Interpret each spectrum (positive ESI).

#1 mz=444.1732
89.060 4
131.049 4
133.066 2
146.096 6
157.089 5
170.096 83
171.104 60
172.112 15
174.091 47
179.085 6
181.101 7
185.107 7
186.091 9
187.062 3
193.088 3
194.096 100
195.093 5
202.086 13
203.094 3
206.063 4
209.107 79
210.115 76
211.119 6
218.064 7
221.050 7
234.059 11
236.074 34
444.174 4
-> C26H26N3O2S+; most likely C26H25N3O2S as [M+H]+. No structure assigned. RT = 34.1 min.
Assigned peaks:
146.096 C10H12N+
170.096 C12H12N+
172.112 C12H14N+
185.107 C12H13N2+
186.091 C12H12NO+
195.093 C13H11N2+
202.086 C12H12NO2+
209.107 C14H13N2+
218.064 C12H12NOS+
234.059 C12H12NO2S+
444.174 precursor

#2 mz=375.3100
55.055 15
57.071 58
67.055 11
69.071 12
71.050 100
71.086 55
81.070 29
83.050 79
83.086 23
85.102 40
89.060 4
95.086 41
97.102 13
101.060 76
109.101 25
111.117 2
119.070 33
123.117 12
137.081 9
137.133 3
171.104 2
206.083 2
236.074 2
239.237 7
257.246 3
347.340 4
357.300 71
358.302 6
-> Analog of MG 18:0; mass difference +15.9949, +O. Likely C21H42O5, observed as [M+H]+. Treat the relationship as a lead only. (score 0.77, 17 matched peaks). RT = 39.7 min.
Assigned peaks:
55.055 C4H7+
57.071 C4H9+
67.055 C5H7+
69.071 C5H9+
71.050 C4H7O+
71.086 C5H11+
81.070 C6H9+
83.050 C5H7O+
83.086 C6H11+
85.102 C6H13+
95.086 C7H11+
97.102 C7H13+
101.060 C5H9O2+
109.101 C8H13+
111.117 C8H15+
123.117 C9H15+
137.133 C10H17+
357.300 C21H41O4+

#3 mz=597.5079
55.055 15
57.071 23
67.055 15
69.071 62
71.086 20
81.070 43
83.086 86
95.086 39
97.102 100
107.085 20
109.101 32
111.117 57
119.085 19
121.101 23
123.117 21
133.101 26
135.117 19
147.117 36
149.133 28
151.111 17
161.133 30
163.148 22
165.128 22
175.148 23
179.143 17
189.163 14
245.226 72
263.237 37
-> Ion formula C36H69O6+; adduct and structure open. RT = 30.2 min.
Assigned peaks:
55.055 C4H7+
57.071 C4H9+
67.055 C5H7+
69.071 C5H9+
71.086 C5H11+
81.070 C6H9+
83.086 C6H11+
95.086 C7H11+
97.102 C7H13+
107.085 C8H11+
109.101 C8H13+
111.117 C8H15+
119.085 C9H11+
121.101 C9H13+
123.117 C9H15+
133.101 C10H13+
135.117 C10H15+
147.117 C11H15+
149.133 C11H17+
151.111 C10H15O+
161.133 C12H17+
163.148 C12H19+
165.128 C11H17O+
175.148 C13H19+
179.143 C12H19O+
189.163 C14H21+
245.226 C18H29+
263.237 C18H31O+

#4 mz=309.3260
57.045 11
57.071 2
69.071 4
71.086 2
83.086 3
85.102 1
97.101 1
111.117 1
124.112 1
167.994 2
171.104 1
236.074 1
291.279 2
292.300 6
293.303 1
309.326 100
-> C20H41N2+; most likely C20H40N2 as [M+H]+. No structure assigned. RT = 35.5 min.
Assigned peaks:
57.045 C2H5N2+
57.071 C4H9+
69.071 C5H9+
71.086 C5H11+
83.086 C6H11+
85.102 C6H13+
97.101 C7H13+
111.117 C8H15+
124.112 C8H14N+
292.300 C20H38N+
309.326 precursor

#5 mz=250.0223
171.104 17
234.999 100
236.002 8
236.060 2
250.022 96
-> C12H13BrN+; most likely C12H12BrN as [M+H]+. No structure assigned. Class: Naphthalenes. RT = 31.1 min

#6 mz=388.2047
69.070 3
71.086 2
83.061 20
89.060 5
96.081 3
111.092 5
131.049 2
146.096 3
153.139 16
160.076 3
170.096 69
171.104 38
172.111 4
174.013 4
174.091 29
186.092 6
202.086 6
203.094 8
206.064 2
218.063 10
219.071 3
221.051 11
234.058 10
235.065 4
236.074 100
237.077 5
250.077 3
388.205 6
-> C21H30N3O2S+; most likely C21H29N3O2S as [M+H]+. No structure assigned. Class: Naphthalenes. RT = 34.6 min.
Assigned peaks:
83.061 C4H7N2+
111.092 C6H11N2+
153.139 C9H17N2+
170.096 C12H12N+
186.092 C12H12NO+
202.086 C12H12NO2+
218.063 C12H12NOS+
234.058 C12H12NO2S+
236.074 C12H14NO2S+
388.205 precursor

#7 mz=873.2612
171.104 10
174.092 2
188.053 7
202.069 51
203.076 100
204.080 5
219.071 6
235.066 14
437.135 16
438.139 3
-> No annotation. RT = 37.5 min

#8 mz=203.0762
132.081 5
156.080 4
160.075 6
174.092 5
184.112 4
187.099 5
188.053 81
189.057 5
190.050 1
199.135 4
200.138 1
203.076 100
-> Unassigned. RT = 38.6 min

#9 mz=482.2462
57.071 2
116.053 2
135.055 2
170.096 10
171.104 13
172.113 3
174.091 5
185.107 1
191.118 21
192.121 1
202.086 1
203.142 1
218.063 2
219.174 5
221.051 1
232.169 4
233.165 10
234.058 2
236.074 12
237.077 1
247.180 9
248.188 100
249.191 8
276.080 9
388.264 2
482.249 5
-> C27H36N3O3S+; most likely C27H35N3O3S as [M+H]+. No structure assigned. Class: Naphthalenes. RT = 33.8 min.
Assigned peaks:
170.096 C12H12N+
191.118 C11H15N2O+
219.174 C15H23O+
233.165 C14H21N2O+
247.180 C15H23N2O+
482.249 precursor
Ranked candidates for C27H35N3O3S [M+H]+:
0.19 CN(C)c1cccc2c(S(=O)(=O)NN=Cc3cc(C(C)(C)C)c(O)c(C(C)(C)C)c3)cccc12 (in silico)
0.81 not listed

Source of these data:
Source given for the study: environmental samples
Method: carbonyl derivatization
Dataset: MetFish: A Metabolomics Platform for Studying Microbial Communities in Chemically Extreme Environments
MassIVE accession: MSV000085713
